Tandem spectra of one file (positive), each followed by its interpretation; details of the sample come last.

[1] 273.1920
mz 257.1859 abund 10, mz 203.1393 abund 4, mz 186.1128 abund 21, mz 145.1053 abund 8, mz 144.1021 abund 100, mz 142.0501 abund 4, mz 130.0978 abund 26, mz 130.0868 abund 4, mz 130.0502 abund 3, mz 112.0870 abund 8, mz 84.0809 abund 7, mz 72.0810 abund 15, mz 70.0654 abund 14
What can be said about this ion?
Ion formula C12H25N4O3+; adduct and structure open. Likely class: Carboxylic acids and derivatives. Observed at 0.3 min.
Peaks:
  70.0654 C4H8N+
  72.0810 C4H10N+
  84.0809 C5H10N+
  112.0870 C5H10N3+
  130.0978 C5H12N3O+
  142.0501 C6H8NO3+
  144.1021 C7H14NO2+
  186.1128 C9H16NO3+ loss of C3H9N3

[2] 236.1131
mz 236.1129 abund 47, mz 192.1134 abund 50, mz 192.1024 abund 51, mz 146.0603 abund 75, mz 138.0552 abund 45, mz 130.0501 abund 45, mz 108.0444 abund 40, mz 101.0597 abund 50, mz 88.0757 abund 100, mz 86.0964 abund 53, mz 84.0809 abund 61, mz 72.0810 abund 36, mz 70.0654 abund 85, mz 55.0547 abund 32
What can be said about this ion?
C9H18NO6+; most likely C9H17NO6 as [M+H]+. No structure assigned. Observed at 0.4 min.
Peaks:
  55.0547 C4H7+
  70.0654 C4H8N+
  72.0810 C4H10N+
  84.0809 C5H10N+
  86.0964 C5H12N+
  88.0757 C4H10NO+
  101.0597 C5H9O2+
  108.0444 C6H6NO+
  130.0501 C5H8NO3+
  138.0552 C7H8NO2+ loss of C2H10O4
  146.0603 C9H8NO+ loss of H10O5
  236.1129 C9H18NO6+ precursor
Possible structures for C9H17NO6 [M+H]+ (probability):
  O=C(O)CCCC(NCC(O)CO)C(=O)O, p=0.07
  CC(NC(CCCC(=O)O)C(=O)O)C(O)O, p=0.03
  other, p=0.90

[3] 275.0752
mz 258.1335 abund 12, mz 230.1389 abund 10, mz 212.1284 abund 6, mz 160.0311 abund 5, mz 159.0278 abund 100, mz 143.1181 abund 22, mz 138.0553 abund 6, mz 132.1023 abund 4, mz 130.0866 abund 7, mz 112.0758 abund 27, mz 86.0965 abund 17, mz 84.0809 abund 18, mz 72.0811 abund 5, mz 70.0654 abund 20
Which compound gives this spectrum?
C10H12N4NaO4+; most likely C10H12N4O4 as [M+Na]+. No structure assigned. Observed at 0.4 min.
Peaks:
  70.0654 C4H8N+
  72.0811 C4H10N+
  84.0809 C5H10N+
  112.0758 C6H10NO+
  138.0553 C7H8NO2+
  159.0278 C5H4N4NaO+
Possible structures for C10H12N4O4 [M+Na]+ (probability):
  Deoxyinosine, O=c1[nH]cnc2c1ncn2C1CC(O)C(CO)O1, p=0.27
  other, p=0.73

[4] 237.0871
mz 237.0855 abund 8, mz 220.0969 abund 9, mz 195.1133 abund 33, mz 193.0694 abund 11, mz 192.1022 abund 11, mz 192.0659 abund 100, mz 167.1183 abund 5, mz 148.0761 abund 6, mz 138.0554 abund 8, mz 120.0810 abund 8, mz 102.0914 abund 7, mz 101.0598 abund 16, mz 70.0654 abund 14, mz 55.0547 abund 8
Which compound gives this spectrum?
Ion formula C11H13N2O4+; adduct and structure open. Observed at 0.5 min.
Peaks:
  55.0547 C4H7+
  70.0654 C4H8N+
  101.0598 C5H9O2+
  120.0810 C8H10N+
  138.0554 C7H8NO2+ loss of C4H5NO2
  148.0761 C9H10NO+ loss of C2H3NO3
  192.0659 C10H10NO3+ loss of CH3NO
  237.0855 C11H13N2O4+ precursor

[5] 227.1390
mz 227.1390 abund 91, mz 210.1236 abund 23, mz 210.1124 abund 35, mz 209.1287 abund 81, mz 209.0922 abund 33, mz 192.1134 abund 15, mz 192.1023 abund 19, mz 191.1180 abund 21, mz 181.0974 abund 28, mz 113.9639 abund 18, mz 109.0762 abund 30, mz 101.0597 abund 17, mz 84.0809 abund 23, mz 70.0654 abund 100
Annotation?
C11H19N2O3+; most likely C11H18N2O3 as [M+H]+. No structure assigned. Observed at 0.5 min.
Peaks:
  70.0654 C4H8N+
  84.0809 C5H10N+
  101.0597 C5H9O2+
  109.0762 C6H9N2+
  181.0974 C9H13N2O2+ loss of C2H6O
  191.1180 C11H15N2O+ loss of 2 H2O
  192.1023 C11H14NO2+ loss of H2O + NH3
  209.1287 C11H17N2O2+ loss of H2O
  210.1124 C11H16NO3+ loss of NH3
  227.1390 C11H19N2O3+ precursor

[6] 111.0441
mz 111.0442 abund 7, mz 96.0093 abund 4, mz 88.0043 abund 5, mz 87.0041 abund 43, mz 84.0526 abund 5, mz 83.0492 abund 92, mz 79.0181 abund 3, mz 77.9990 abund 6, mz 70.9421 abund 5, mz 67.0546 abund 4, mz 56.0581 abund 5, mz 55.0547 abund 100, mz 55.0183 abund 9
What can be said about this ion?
Ion formula C6H7O2+; adduct and structure open. May be an in-source fragment. Observed at 0.8 min.
Peaks:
  55.0183 C3H3O+ loss of C3H4O
  55.0547 C4H7+ loss of C2O2
  83.0492 C5H7O+ loss of CO
  111.0442 C6H7O2+ precursor

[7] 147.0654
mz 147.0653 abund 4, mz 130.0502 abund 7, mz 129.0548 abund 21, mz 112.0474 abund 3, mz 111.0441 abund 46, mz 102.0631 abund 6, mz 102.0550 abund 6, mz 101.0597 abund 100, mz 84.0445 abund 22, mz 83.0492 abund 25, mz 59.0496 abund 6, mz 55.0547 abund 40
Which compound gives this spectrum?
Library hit: adipic acid; C6H10O4; [M+H]+; O=C(O)CCCCC(=O)O. (Lipids and lipid-like molecules > Fatty Acyls). Observed at 0.9 min.
Peaks:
  55.0547 C4H7+ loss of C2H4O4
  59.0496 C3H7O+ loss of C3H4O3
  83.0492 C5H7O+ loss of CH2O2 + H2O
  101.0597 C5H9O2+ loss of CH2O2
  111.0441 C6H7O2+ loss of 2 H2O
  129.0548 C6H9O3+ loss of H2O
  147.0653 C6H11O4+ precursor

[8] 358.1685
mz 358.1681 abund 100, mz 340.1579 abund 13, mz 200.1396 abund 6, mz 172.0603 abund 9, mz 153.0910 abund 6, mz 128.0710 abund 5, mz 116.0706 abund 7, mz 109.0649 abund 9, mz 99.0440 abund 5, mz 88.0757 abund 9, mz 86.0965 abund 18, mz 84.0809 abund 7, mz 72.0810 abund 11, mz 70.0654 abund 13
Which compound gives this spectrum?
Precursor ion composition C17H28NO5S+; no structure assigned. Observed at 2.5 min.
Peaks:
  70.0654 C4H8N+
  72.0810 C4H10N+
  84.0809 C5H10N+
  86.0965 C5H12N+
  88.0757 C4H10NO+
  99.0440 C5H7O2+
  109.0649 C7H9O+
  116.0706 C5H10NO2+
  128.0710 C6H10NO2+
  153.0910 C9H13O2+
  172.0603 C7H10NO4+
  340.1579 C17H26NO4S+ loss of H2O
  358.1681 C17H28NO5S+ precursor

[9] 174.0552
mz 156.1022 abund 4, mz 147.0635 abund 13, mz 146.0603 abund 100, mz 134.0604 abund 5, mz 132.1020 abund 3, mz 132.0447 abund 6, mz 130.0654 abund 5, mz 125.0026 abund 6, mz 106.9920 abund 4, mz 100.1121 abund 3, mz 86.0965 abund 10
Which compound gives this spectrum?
C10H8NO2+; most likely C10H7NO2 as [M+H]+. No structure assigned. Observed at 2.5 min.
Peaks:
  130.0654 C9H8N+ loss of CO2
  132.0447 C8H6NO+ loss of C2H2O
  146.0603 C9H8NO+ loss of CO
Possible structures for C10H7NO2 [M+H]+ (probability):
  2-quinolinecarboxylic acid, O=C(O)c1ccc2ccccc2n1, p=0.42
  other, p=0.58

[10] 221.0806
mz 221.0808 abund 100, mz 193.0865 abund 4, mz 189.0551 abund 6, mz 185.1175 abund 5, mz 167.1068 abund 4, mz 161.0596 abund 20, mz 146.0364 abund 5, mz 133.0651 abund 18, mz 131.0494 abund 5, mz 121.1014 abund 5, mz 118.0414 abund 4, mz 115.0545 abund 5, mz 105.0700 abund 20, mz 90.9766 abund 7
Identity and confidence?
Ion formula C12H13O4+; adduct and structure open. Observed at 2.6 min.
Peaks:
  105.0700 C8H9+
  115.0545 C9H7+
  118.0414 C8H6O+•
  121.1014 C9H13+ loss of C3O4
  131.0494 C9H7O+ loss of C3H6O3
  133.0651 C9H9O+ loss of C3H4O3
  146.0364 C9H6O2+•
  161.0596 C10H9O2+ loss of C2H4O2
  189.0551 C11H9O3+ loss of CH4O
  193.0865 C11H13O3+ loss of CO
  221.0808 C12H13O4+ precursor

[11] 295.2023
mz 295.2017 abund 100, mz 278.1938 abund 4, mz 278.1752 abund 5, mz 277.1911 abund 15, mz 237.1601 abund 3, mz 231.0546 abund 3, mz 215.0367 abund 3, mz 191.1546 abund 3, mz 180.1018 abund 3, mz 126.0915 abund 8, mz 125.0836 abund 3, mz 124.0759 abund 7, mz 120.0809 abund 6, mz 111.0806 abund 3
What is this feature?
Best ion formula, uncertain: C16H27N2O3+. Observed at 2.7 min.
Peaks:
  111.0806 C7H11O+
  120.0809 C8H10N+
  124.0759 C7H10NO+
  126.0915 C7H12NO+
  180.1018 C10H14NO2+
  191.1546 C12H19N2+
  237.1601 C13H21N2O2+ loss of C3H6O
  277.1911 C16H25N2O2+ loss of H2O
  278.1752 C16H24NO3+ loss of NH3
  295.2017 C16H27N2O3+ precursor

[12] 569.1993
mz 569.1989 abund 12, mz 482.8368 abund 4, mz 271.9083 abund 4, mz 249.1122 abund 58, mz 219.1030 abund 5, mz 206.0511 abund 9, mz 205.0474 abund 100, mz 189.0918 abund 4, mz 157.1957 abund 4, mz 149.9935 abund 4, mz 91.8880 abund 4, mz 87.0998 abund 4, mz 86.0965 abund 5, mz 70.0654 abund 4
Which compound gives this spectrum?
No annotation. Observed at 2.8 min.

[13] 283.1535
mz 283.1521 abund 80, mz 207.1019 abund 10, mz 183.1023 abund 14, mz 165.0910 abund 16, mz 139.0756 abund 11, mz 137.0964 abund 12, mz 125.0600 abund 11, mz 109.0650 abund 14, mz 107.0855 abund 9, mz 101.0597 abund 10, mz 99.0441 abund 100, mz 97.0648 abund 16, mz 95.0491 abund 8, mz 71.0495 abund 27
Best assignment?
Not annotated. Observed at 3.0 min.

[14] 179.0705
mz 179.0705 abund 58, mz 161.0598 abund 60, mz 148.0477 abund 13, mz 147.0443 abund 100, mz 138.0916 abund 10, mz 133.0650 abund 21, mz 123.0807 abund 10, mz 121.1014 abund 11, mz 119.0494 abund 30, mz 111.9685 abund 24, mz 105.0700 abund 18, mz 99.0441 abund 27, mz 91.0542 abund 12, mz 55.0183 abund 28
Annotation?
Level 3: C10H10O3 | [M+H]+ | Coniferyl aldehyde or isomer | COc1cc(C=CC=O)ccc1O. Belongs to Benzenoids / Phenols. Observed at 3.0 min.
Peaks:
  55.0183 C3H3O+
  91.0542 C7H7+ loss of C3H4O3
  105.0700 C8H9+ loss of C2H2O3
  119.0494 C8H7O+ loss of C2H4O2
  133.0650 C9H9O+ loss of CH2O2
  147.0443 C9H7O2+ loss of CH4O
  161.0598 C10H9O2+ loss of H2O
  179.0705 C10H11O3+ precursor

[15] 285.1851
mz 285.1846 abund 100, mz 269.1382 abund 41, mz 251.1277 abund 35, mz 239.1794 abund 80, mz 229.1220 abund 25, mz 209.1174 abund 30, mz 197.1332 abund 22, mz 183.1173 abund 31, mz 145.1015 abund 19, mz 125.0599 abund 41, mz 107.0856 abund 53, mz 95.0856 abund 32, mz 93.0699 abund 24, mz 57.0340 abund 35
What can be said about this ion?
Ion formula C19H25O2+; adduct and structure open. Observed at 3.1 min.
Peaks:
  57.0340 C3H5O+
  93.0699 C7H9+
  95.0856 C7H11+
  107.0856 C8H11+
  125.0599 C7H9O2+
  145.1015 C11H13+
  183.1173 C14H15+
  197.1332 C15H17+ loss of C4H8O2
  229.1220 C15H17O2+ loss of C4H8
  239.1794 C18H23+ loss of CH2O2
  285.1846 C19H25O2+ precursor

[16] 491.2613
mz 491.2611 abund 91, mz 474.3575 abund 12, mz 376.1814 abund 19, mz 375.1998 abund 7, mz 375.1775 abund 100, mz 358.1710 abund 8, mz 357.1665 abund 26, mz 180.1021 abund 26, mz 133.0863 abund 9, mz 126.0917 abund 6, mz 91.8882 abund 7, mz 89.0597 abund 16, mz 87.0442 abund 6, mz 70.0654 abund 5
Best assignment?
C25H40NaO8+; most likely C25H40O8 as [M+Na]+. No structure assigned. Observed at 3.2 min.
Peaks:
  87.0442 C4H7O2+
  89.0597 C4H9O2+
  133.0863 C6H13O3+
  357.1665 C19H26NaO5+
  375.1775 C19H28NaO6+
  375.1998 C16H32NaO8+
  491.2611 C25H40NaO8+ precursor

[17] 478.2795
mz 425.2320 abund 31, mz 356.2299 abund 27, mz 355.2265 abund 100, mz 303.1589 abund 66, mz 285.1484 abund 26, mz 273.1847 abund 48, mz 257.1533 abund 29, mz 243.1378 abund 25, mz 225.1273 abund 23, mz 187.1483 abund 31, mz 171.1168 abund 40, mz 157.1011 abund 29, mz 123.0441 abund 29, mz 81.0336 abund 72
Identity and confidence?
C26H40NO7+; most likely C26H36O7 as [M+NH4]+. No structure assigned. Observed at 4.1 min.
Peaks:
  81.0336 C5H5O+
  123.0441 C7H7O2+
  157.1011 C12H13+
  171.1168 C13H15+
  187.1483 C14H19+
  225.1273 C16H17O+
  243.1378 C16H19O2+
  257.1533 C17H21O2+
  273.1847 C18H25O2+
  285.1484 C18H21O3+
  303.1589 C18H23O4+
  355.2265 C23H31O3+
  425.2320 C26H33O5+ loss of 2 H2O + NH3

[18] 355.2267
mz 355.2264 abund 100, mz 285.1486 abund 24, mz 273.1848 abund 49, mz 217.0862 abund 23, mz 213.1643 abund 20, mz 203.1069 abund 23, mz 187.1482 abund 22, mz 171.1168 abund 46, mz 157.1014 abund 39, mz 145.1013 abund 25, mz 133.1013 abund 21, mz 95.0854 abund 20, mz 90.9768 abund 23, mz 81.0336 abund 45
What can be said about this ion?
Ion formula C23H31O3+; adduct and structure open. Observed at 4.1 min.
Peaks:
  81.0336 C5H5O+
  95.0854 C7H11+
  133.1013 C10H13+
  145.1013 C11H13+
  157.1014 C12H13+
  171.1168 C13H15+
  187.1482 C14H19+
  203.1069 C13H15O2+
  213.1643 C16H21+
  217.0862 C13H13O3+
  273.1848 C18H25O2+ loss of C5H6O
  285.1486 C18H21O3+ loss of C5H10
  355.2264 C23H31O3+ precursor

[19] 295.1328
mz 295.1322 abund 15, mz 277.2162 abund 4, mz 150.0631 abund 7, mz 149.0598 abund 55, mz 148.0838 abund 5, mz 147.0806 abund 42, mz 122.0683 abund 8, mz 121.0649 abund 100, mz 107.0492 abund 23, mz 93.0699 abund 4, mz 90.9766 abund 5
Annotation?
Ion formula C19H19O3+; adduct and structure open. Observed at 4.2 min.
Peaks:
  107.0492 C7H7O+
  121.0649 C8H9O+
  147.0806 C10H11O+
  149.0598 C9H9O2+
  295.1322 C19H19O3+ precursor
